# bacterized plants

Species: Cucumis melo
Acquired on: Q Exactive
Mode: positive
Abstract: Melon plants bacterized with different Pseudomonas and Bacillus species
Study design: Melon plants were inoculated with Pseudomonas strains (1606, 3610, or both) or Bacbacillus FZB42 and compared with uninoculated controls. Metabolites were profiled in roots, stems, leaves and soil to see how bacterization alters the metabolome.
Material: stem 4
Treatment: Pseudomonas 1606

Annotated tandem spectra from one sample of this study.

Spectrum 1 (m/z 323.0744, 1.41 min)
(85.0287, 66) "C4H5O2+" | (127.0395, 51) "C6H7O3+ loss of C7H9NaO5" | (161.0215, 464) "C7H6NaO3+ loss of C6H10O5" | (185.0424, 826) "C6H10NaO5+ loss of C7H6O3" | (203.0525, 146) "C6H12NaO6+ loss of C7H4O2" | (323.0745, 999) "C13H16NaO8+ precursor"
-> C13H16NaO8+; most likely C13H16O8 as [M+Na]+. No structure assigned. Class: Organooxygen compounds.
Candidates for C13H16O8 [M+Na]+, with the chance of each: Benzoic acid + 1O, O-Hex, O=C(O)c1ccccc1OC1OC(CO)C(O)C(O)C1O, p=10%; glucosyl salicylate, O=C(OC1OC(CO)C(O)C(O)C1O)c1ccccc1O, p=7%; other, p=83%

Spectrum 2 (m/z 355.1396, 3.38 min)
(97.0648, 55) "C6H9O+" | (105.0699, 207) "C8H9+" | (107.0859, 75) "C8H11+" | (121.0648, 269) "C8H9O+" | (133.0647, 234) "C9H9O+" | (136.8982, 49) | (137.8688, 45) | (145.0648, 59) "C10H9O+" | (145.1012, 298) "C11H13+" | (159.0813, 74) "C11H11O+ loss of C6H12O7" | (159.1166, 95) "C12H15+ loss of C5H8O8" | (173.0963, 999) "C12H13O+ loss of C5H10O7" | (187.1120, 448) "C13H15O+ loss of C4H8O7" | (197.0959, 86) "C14H13O+ loss of C3H10O7" | (211.1013, 43) | (215.1064, 468) "C14H15O2+ loss of C3H8O6" | (233.1179, 197) "C14H17O3+ loss of C3H6O5" | (250.9067, 49)
-> C17H23O8+; most likely C17H22O8 as [M+H]+. No structure assigned.

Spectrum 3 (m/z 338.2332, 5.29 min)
(78.9812, 46) | (95.0855, 64) "C7H11+" | (237.1131, 61) "C13H17O4+ loss of C6H15N" | (293.1745, 999) "C17H25O4+ loss of C2H7N"
-> The ion is C19H32NO4+.

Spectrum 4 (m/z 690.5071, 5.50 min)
(79.0546, 45) "C6H7+" | (81.0701, 263) "C6H9+" | (83.0857, 90) "C6H11+" | (85.1013, 80) "C6H13+" | (91.0546, 20) | (93.0700, 79) "C7H9+" | (95.0857, 344) "C7H11+" | (97.1013, 53) "C7H13+" | (107.0854, 25) | (109.1013, 174) "C8H13+" | (112.9997, 41) "CH6O4P+" | (121.1012, 57) "C9H13+" | (123.1171, 84) "C9H15+" | (133.1010, 22) | (135.1169, 22) | (137.1325, 44) "C10H17+" | (147.1169, 23) | (169.0259, 66) "C4H10O5P+" | (263.2369, 42) "C18H31O+" | (561.4878, 999) "C36H65O4+ loss of CH8NO4P" | (575.5032, 318)
-> The ion is C37H73NO8P+. Class: Glycerophospholipids.

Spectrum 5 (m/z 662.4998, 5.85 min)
(79.0544, 243) "C6H7+" | (81.0701, 324) "C6H9+" | (83.0856, 83) "C6H11+" | (86.0238, 59) | (91.0543, 126) "C7H7+" | (93.0700, 385) "C7H9+" | (95.0856, 289) "C7H11+" | (99.0808, 134) "C6H11O+" | (105.0702, 149) "C8H9+" | (107.0856, 285) "C8H11+" | (109.1013, 138) "C8H13+" | (119.0851, 66) "C9H11+" | (121.1011, 303) "C9H13+" | (131.0858, 94) "C10H11+" | (133.1015, 91) "C10H13+" | (135.1167, 272) "C10H15+" | (145.1016, 81) "C11H13+" | (147.1170, 81) "C11H15+" | (149.1322, 70) "C11H17+" | (159.1167, 58) "C12H15+" | (173.1322, 65) "C13H17+" | (179.1431, 999) "C12H19O+" | (195.1388, 63) "C12H19O2+" | (203.8550, 60) | (208.8250, 61) | (277.2160, 481) "C18H29O2+" | (335.2581, 354) "C21H35O3+" | (351.2550, 477) "C24H33NO+•" | (475.1410, 68) | (529.3867, 95) "C33H53O5+ loss of C6H15NO2" | (569.4200, 67) "C36H57O5+ loss of C3H11NO2" | (627.4621, 770) "C39H63O6+ loss of H2O + NH3"
-> The ion is C39H68NO7+.

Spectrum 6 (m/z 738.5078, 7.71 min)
(79.0545, 87) "C6H7+" | (81.0701, 248) "C6H9+" | (83.0858, 75) "C6H11+" | (91.0542, 64) "C7H7+" | (93.0700, 167) "C7H9+" | (95.0856, 234) "C7H11+" | (105.0698, 25) | (107.0856, 111) "C8H11+" | (109.1012, 132) "C8H13+" | (119.0851, 33) | (120.9664, 238) | (121.1015, 86) "C9H13+" | (123.1174, 27) | (131.0853, 21) | (133.1011, 61) "C10H13+" | (135.1169, 61) "C10H15+" | (161.1330, 22) | (164.0085, 395) | (306.2793, 26) | (549.4864, 37) | (575.5040, 65) "C37H67O4+ loss of C4H6NO4P" | (597.4874, 999) "C39H65O4+ loss of C2H8NO4P" | (626.5215, 36) | (695.4608, 99) | (738.5081, 92) "C41H73NO8P+ precursor"
-> The ion is C41H73NO8P+. Class: Glycerophospholipids.
